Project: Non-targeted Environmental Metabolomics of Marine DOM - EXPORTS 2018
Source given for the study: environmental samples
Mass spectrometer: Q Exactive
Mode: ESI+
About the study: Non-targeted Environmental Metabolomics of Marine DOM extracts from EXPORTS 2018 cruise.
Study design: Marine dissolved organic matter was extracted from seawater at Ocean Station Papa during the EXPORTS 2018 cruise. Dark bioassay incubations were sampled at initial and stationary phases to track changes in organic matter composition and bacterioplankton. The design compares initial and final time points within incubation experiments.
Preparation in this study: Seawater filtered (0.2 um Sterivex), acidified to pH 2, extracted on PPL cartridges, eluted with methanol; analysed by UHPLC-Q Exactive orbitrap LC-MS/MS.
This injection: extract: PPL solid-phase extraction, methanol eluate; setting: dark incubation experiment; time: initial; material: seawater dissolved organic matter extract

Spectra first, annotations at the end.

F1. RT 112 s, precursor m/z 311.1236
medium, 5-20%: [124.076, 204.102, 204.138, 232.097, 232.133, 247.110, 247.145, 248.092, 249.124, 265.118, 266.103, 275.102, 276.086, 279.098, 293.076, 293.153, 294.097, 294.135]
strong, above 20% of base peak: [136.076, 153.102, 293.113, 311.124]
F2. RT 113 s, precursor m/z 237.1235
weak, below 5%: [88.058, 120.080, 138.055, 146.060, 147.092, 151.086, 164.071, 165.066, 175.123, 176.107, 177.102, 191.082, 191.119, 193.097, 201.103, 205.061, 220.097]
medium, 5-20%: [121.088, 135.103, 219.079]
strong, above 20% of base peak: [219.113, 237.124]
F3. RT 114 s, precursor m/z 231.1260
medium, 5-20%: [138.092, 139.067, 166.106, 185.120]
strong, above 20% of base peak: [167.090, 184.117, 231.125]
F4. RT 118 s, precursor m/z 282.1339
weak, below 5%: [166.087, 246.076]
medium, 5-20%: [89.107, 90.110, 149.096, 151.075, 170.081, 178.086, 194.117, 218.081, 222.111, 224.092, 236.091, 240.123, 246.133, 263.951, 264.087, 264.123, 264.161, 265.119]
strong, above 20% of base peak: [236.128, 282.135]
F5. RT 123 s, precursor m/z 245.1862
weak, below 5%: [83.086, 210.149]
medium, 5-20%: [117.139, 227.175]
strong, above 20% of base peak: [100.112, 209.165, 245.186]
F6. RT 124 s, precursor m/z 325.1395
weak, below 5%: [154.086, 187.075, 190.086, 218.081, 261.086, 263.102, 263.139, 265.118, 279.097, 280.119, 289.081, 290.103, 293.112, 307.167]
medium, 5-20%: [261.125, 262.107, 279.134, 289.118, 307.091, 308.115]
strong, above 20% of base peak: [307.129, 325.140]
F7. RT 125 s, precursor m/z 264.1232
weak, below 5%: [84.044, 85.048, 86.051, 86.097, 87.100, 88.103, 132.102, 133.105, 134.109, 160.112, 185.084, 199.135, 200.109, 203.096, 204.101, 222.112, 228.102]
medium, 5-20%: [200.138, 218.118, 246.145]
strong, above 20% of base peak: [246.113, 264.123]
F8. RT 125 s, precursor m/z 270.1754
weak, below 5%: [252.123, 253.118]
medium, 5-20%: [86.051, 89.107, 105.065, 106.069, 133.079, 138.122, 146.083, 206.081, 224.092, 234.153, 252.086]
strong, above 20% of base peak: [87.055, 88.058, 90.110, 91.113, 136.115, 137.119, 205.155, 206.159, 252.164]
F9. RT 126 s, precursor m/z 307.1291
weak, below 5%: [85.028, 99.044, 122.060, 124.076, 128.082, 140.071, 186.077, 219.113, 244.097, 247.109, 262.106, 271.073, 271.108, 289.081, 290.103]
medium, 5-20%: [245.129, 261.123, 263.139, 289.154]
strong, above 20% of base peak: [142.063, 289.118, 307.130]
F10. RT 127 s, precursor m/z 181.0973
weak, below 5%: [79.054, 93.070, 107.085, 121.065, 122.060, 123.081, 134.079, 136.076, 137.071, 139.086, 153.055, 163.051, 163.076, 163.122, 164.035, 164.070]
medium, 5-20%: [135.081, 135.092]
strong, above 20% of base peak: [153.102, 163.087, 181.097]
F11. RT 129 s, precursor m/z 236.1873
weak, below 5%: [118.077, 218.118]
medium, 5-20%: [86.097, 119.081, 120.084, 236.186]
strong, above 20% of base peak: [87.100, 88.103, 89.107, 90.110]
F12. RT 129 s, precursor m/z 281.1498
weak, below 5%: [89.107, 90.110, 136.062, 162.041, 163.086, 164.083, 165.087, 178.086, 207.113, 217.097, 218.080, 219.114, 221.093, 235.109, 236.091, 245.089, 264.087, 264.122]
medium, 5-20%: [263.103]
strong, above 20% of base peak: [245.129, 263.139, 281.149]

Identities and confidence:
F1 (311.1236): Ion C14H19N2O6+, likely [M+H]+ of C14H18N2O6; structure open. Confidence 0.73.
Peaks: 124.076: C7H10NO+; 136.076: C8H10NO+; 153.102: C8H13N2O+; 204.102: C12H14NO2+; 204.138: C13H18NO+; 232.097: C13H14NO3+ (loss of CH5NO3); 248.092: C13H14NO4+ (loss of CH5NO2); 249.124: C13H17N2O3+ (loss of CH2O3); 265.118: C13H17N2O4+ (loss of CH2O2); 266.103: C13H16NO5+ (loss of CH3NO); 275.102: C14H15N2O4+ (loss of 2 H2O); 276.086: C14H14NO5+ (loss of H2O + NH3); 279.098: C13H15N2O5+ (loss of CH4O); 293.113: C14H17N2O5+ (loss of H2O); 294.097: C14H16NO6+ (loss of NH3); 311.124: C14H19N2O6+ precursor
F2 (237.1235): Ion formula C12H17N2O3+; adduct and structure open. Confidence 0.99.
Peaks: 120.080: C8H10N+; 138.055: C7H8NO2+ (loss of C5H9NO); 146.060: C9H8NO+ (loss of C3H9NO2); 147.092: C9H11N2+ (loss of C3H6O3); 151.086: C8H11N2O+ (loss of C4H6O2); 164.071: C9H10NO2+ (loss of C3H7NO); 165.066: C8H9N2O2+ (loss of C4H8O); 175.123: C11H15N2+ (loss of CH2O3); 176.107: C11H14NO+ (loss of CH3NO2); 177.102: C10H13N2O+ (loss of C2H4O2); 191.082: C10H11N2O2+ (loss of C2H6O); 191.119: C11H15N2O+ (loss of CH2O2); 193.097: C10H13N2O2+ (loss of C2H4O); 201.103: C12H13N2O+ (loss of 2 H2O); 219.113: C12H15N2O2+ (loss of H2O); 220.097: C12H14NO3+ (loss of NH3); 237.124: C12H17N2O3+ precursor
F3 (231.1260): Not annotated.
F4 (282.1339): Ion C14H20NO5+, likely [M+H]+ of C14H19NO5; structure open. Confidence 0.92.
Peaks: 149.096: C10H13O+; 151.075: C9H11O2+; 166.087: C9H12NO2+; 170.081: C8H12NO3+; 178.086: C10H12NO2+; 194.117: C11H16NO2+ (loss of C3H4O3); 218.081: C12H12NO3+ (loss of C2H8O2); 224.092: C11H14NO4+ (loss of C3H6O); 236.128: C13H18NO3+ (loss of CH2O2); 240.123: C12H18NO4+ (loss of C2H2O); 264.123: C14H18NO4+ (loss of H2O); 282.135: C14H20NO5+ precursor
F5 (245.1862): Ion C12H25N2O3+, likely [M+H]+ of C12H24N2O3; structure open.
Ranked candidates for C12H24N2O3 [M+H]+: 6-(6-aminohexylamino)-6-oxohexanoic acid, NCCCCCCNC(=O)CCCCC(=O)O (in silico), p=0.22; something else, p=0.78
Peaks: 83.086: C6H11+; 100.112: C6H14N+; 117.139: C6H17N2+; 209.165: C12H21N2O+ (loss of 2 H2O); 210.149: C12H20NO2+ (loss of H2O + NH3); 227.175: C12H23N2O2+ (loss of H2O); 245.186: C12H25N2O3+ precursor
F6 (325.1395): Ion formula C15H21N2O6+; adduct and structure open.
Peaks: 154.086: C8H12NO2+; 187.075: C12H11O2+; 190.086: C11H12NO2+; 218.081: C12H12NO3+; 262.107: C14H16NO4+ (loss of CH5NO2); 263.102: C13H15N2O4+ (loss of C2H6O2); 263.139: C14H19N2O3+ (loss of CH2O3); 265.118: C13H17N2O4+ (loss of C2H4O2); 279.097: C13H15N2O5+ (loss of C2H6O); 279.134: C14H19N2O4+ (loss of CH2O2); 280.119: C14H18NO5+ (loss of CH3NO); 289.118: C15H17N2O4+ (loss of 2 H2O); 290.103: C15H16NO5+ (loss of H2O + NH3); 307.129: C15H19N2O5+ (loss of H2O); 325.140: C15H21N2O6+ precursor
F7 (264.1232): Ion formula C14H18NO4+; adduct and structure open. Confidence 0.92.
Peaks: 84.044: C4H6NO+; 86.097: C5H12N+; 132.102: C6H14NO2+; 134.109: C10H14+•; 160.112: C11H14N+; 204.101: C12H14NO2+ (loss of C2H4O2); 218.118: C13H16NO2+ (loss of CH2O2); 222.112: C12H16NO3+ (loss of C2H2O); 228.102: C14H14NO2+ (loss of 2 H2O); 246.113: C14H16NO3+ (loss of H2O); 264.123: C14H18NO4+ precursor
F8 (270.1754): Not annotated.
F9 (307.1291): Ion formula C15H19N2O5+; adduct and structure open.
Peaks: 85.028: C4H5O2+; 99.044: C5H7O2+; 122.060: C7H8NO+; 124.076: C7H10NO+; 140.071: C7H10NO2+; 186.077: C8H12NO4+; 219.113: C12H15N2O2+ (loss of C3H4O3); 244.097: C14H14NO3+ (loss of CH5NO2); 245.129: C14H17N2O2+ (loss of CH2O3); 247.109: C13H15N2O3+ (loss of C2H4O2); 261.123: C14H17N2O3+ (loss of CH2O2); 263.139: C14H19N2O3+ (loss of CO2); 271.108: C15H15N2O3+ (loss of 2 H2O); 289.118: C15H17N2O4+ (loss of H2O); 307.130: C15H19N2O5+ precursor
F10 (181.0973): Ion formula C9H13N2O2+; adduct and structure open. Confidence 1.00.
Peaks: 79.054: C6H7+; 93.070: C7H9+ (loss of C2H4N2O2); 107.085: C8H11+ (loss of CH2N2O2); 121.065: C8H9O+ (loss of CH4N2O); 122.060: C7H8NO+ (loss of C2H5NO); 135.092: C8H11N2+ (loss of CH2O2); 136.076: C8H10NO+ (loss of CH3NO); 137.071: C7H9N2O+ (loss of C2H4O); 139.086: C7H11N2O+ (loss of C2H2O); 153.102: C8H13N2O+ (loss of CO); 163.087: C9H11N2O+ (loss of H2O); 181.097: C9H13N2O2+ precursor
F11 (236.1873): No annotation.
F12 (281.1498): Ion formula C14H21N2O4+; adduct and structure open.
Ranked candidates for C14H20N2O4 [M+H]+: NCCCC(NC(Cc1ccccc1)C(=O)O)C(=O)O, p=0.15; 2,5-bis(propylamino)terephthalic acid, CCCNc1cc(C(=O)O)c(NCCC)cc1C(=O)O, p=0.09; something else, p=0.76
Peaks: 89.107: C4H13N2+; 163.086: C9H11N2O+; 165.087: C5H13N2O4+; 178.086: C10H12NO2+; 207.113: C11H15N2O2+ (loss of C3H6O2); 217.097: C12H13N2O2+ (loss of C2H8O2); 236.091: C12H14NO4+ (loss of C2H7N); 245.129: C14H17N2O2+ (loss of 2 H2O); 263.139: C14H19N2O3+ (loss of H2O); 281.149: C14H21N2O4+ precursor
